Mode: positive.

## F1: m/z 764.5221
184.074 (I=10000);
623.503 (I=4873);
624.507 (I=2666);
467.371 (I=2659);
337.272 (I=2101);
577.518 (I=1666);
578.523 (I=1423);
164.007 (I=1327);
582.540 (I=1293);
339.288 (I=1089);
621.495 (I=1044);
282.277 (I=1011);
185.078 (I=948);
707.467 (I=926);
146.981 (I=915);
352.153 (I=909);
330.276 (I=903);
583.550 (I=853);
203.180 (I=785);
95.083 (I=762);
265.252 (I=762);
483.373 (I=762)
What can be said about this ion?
Ion formula C43H75NO8P+; adduct and structure open. Retention 11.7 min.

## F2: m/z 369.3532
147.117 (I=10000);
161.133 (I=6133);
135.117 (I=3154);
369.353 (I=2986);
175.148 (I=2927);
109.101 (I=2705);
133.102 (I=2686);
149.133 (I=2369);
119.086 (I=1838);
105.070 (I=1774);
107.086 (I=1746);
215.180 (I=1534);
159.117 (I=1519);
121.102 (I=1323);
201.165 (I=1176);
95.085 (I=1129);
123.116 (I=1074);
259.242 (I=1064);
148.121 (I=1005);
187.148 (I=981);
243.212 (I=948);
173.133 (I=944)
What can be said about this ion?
Ion formula C27H45+; adduct and structure open. Retention 12.1 min.

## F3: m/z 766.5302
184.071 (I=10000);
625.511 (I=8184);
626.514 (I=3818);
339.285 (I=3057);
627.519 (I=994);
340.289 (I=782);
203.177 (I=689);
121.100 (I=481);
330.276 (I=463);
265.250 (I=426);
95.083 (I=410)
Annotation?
Ion formula C43H77NO8P+; adduct and structure open. Retention 12.1 min.

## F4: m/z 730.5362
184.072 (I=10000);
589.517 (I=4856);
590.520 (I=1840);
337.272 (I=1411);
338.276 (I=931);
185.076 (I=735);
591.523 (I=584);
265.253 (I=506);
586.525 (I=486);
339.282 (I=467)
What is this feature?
Ion formula C40H77NO8P+; adduct and structure open. Retention 12.6 min.

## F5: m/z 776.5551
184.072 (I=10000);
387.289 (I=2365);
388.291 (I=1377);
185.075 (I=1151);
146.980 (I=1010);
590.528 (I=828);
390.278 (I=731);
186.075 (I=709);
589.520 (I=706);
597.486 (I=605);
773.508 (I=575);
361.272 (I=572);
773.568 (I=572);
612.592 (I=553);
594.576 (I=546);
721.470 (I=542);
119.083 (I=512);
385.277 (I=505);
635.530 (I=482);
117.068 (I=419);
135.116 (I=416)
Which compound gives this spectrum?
Ion formula C45H79NO7P+; adduct and structure open. Retention 12.6 min.

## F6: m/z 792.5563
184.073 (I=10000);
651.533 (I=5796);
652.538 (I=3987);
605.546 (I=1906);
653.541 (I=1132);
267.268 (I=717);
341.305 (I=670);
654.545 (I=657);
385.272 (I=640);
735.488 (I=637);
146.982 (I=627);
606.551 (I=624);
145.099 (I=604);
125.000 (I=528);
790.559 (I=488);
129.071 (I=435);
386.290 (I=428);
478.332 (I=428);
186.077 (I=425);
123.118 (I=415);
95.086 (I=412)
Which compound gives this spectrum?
Ion formula C45H79NO8P+; adduct and structure open. Class: Glycerophospholipids. Retention 12.6 min.

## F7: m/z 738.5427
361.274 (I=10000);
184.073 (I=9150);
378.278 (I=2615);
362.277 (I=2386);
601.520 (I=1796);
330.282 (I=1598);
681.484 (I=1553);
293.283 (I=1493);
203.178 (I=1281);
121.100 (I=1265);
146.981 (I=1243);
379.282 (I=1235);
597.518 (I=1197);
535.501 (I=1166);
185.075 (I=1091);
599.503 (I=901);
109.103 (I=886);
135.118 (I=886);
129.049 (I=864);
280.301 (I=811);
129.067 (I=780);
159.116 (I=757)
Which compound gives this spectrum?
Ion formula C42H77NO7P+; adduct and structure open. Class: Glycerophospholipids. Retention 12.6 min.

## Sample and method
Species: Homo sapiens
Instrument: maXis
Sample: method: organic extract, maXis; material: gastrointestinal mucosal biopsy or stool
Study: Human dataset
Repository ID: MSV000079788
